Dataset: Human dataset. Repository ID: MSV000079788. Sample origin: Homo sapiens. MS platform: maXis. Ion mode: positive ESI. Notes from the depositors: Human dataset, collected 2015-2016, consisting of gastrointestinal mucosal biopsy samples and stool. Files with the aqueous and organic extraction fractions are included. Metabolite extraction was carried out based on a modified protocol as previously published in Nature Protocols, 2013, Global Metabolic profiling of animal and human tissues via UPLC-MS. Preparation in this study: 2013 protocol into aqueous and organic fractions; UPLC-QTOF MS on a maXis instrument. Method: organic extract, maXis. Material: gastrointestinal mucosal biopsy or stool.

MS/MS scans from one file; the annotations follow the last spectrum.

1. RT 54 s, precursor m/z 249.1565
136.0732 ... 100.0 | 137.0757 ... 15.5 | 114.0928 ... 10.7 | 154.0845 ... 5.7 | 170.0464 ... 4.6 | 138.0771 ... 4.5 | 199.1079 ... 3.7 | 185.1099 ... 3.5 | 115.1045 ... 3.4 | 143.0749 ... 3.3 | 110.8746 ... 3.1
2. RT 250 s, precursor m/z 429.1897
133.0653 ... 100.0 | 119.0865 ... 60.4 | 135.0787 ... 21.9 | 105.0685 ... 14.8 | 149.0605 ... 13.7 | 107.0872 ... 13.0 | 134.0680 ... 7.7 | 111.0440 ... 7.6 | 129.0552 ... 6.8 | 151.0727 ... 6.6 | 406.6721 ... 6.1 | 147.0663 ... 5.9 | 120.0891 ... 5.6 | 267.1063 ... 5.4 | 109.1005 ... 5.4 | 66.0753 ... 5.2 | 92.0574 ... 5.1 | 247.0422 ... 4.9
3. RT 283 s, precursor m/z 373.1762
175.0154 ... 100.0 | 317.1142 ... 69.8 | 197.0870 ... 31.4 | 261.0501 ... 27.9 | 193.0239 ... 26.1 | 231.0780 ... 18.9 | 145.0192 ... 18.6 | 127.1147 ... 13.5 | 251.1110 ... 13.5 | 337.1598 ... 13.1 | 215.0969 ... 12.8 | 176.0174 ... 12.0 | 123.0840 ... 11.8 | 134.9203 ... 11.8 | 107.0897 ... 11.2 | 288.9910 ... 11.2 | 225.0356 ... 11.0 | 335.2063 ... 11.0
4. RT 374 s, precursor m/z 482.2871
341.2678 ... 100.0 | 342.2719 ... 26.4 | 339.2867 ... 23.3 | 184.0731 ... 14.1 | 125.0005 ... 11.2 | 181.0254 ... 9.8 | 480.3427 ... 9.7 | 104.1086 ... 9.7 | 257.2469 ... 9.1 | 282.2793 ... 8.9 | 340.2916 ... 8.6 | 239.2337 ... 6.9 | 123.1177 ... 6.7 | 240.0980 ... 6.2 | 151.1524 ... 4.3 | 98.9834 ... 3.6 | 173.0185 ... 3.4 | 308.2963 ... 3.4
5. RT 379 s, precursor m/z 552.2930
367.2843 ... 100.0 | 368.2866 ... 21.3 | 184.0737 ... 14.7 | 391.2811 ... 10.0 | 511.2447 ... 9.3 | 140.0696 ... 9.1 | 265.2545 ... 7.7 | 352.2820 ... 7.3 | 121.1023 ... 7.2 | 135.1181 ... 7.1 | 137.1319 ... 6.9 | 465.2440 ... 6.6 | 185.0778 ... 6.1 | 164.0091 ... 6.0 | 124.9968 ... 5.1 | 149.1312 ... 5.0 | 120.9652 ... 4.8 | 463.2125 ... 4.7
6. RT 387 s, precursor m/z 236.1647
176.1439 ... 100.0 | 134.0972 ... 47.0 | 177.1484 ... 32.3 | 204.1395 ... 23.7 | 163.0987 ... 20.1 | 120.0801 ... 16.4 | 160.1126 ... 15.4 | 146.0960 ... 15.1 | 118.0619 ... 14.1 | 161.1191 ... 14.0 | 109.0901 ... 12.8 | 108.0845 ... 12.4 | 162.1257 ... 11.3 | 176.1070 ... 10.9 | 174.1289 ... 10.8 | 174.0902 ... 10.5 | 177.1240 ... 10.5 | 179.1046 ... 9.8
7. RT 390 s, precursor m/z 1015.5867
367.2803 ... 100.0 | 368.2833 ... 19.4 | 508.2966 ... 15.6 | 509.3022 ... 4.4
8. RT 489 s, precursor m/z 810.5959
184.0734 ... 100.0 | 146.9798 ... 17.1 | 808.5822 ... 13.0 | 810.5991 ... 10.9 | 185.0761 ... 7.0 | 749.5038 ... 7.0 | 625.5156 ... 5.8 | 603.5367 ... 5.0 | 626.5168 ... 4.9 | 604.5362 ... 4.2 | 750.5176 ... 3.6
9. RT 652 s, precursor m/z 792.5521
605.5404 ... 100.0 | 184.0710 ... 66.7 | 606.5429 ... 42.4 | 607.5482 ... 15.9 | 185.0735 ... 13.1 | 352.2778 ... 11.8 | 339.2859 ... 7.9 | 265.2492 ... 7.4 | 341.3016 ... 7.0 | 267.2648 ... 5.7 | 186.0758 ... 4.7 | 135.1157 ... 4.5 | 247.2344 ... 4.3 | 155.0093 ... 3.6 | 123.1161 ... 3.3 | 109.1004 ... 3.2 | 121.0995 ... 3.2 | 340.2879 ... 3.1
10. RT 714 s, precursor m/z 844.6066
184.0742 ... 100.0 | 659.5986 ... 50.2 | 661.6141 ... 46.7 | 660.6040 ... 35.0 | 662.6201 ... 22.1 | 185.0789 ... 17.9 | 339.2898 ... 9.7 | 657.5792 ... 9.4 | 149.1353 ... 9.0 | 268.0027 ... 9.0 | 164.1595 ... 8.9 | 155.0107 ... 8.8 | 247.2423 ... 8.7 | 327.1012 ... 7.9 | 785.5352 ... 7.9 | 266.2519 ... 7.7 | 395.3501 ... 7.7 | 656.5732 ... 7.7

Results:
1 (249.1565): The ion is C12H22N2NaO2+. Another ion of the same compound would help confirm this.
Fragment ions: 136.0732 C6H11NNaO+
2 (429.1897): The ion is C24H29O7+.
Fragment ions: 105.0685 C8H9+; 109.1005 C8H13+; 111.0440 C6H7O2+; 119.0865 C9H11+; 129.0552 C6H9O3+; 133.0653 C9H9O+; 135.0787 C9H11O+; 149.0605 C9H9O2+
3 (373.1762): Unknown.
4 (482.2871): The ion is C22H45NO8P+. Class: Glycerophospholipids.
Fragment ions: 123.1177 C9H15+; 125.0005 C2H6O4P+; 181.0254 C5H10O5P+; 184.0731 C5H15NO4P+; 240.0980 C8H19NO5P+; 257.2469 C16H33O2+; 282.2793 C18H36NO+; 339.2867 C21H39O3+; 341.2678 C20H37O4+
5 (552.2930): Likely formula C25H46NO10P ([M+H]+, ion C25H47NO10P+). Class: Glycerophospholipids.
Candidates for C25H46NO10P [M+H]+, with the chance of each: CCCCCCCCC=CCCCCCCCC(=O)OCC(COP(=O)(O)OCC(N)C(=O)O)OC=O (in silico) (0.08); CCCCCCCCC=CCCCCCCCC(=O)OC(COC=O)COP(=O)(O)OCC(N)C(=O)O (in silico) (0.06); something else (0.86)
Fragment ions: 137.1319 C10H17+; 140.0696 C7H10NO2+; 149.1312 C11H17+; 164.0091 C4H7NO4P+; 352.2820 C21H38NO3+; 367.2843 C22H39O4+; 391.2811 C24H39O4+
6 (236.1647): The ion is C14H22NO2+.
Fragment ions: 120.0801 C8H10N+; 134.0972 C9H12N+; 146.0960 C10H12N+; 160.1126 C11H14N+; 174.0902 C11H12NO+; 176.1070 C11H14NO+; 176.1439 C12H18N+; 179.1046 C11H15O2+; 204.1395 C13H18NO+
7 (1015.5867): The ion is C48H93N2O16P2+. Class: Glycerophospholipids.
Candidates for C24H46NO8P [2M+H]+, with the chance of each: CCCCCCCCC=CCCCCCCCC(=O)OCC(COP(=O)(O)OCCN)OC=O (in silico) (0.13); CCCCCCCCC=CCCCCCCCC(=O)OC(COC=O)COP(=O)(O)OCCN (in silico) (0.08); something else (0.79)
8 (810.5959): Likely formula C46H84NO8P ([M+H]+, ion C46H85NO8P+). Class: Glycerophospholipids.
Fragment ions: 184.0734 C5H15NO4P+; 603.5367 C39H71O4+; 604.5362 C35H75NO4P+; 810.5991 precursor
9 (792.5521): Precursor ion composition C45H79NO8P+; no structure assigned.
Fragment ions: 135.1157 C10H15+; 339.2859 C21H39O3+; 341.3016 C21H41O3+
10 (844.6066): Level 3: PS 40:2 | C46H86NO10P | [M+H]+.
Fragment ions: 155.0107 C3H8O5P+; 247.2423 C18H31+; 339.2898 C21H39O3+; 395.3501 C25H47O3+; 656.5732 C39H79NO4P+; 657.5792 C43H77O4+; 659.5986 C43H79O4+; 660.6040 C39H83NO4P+; 661.6141 C43H81O4+; 785.5352 C43H78O10P+
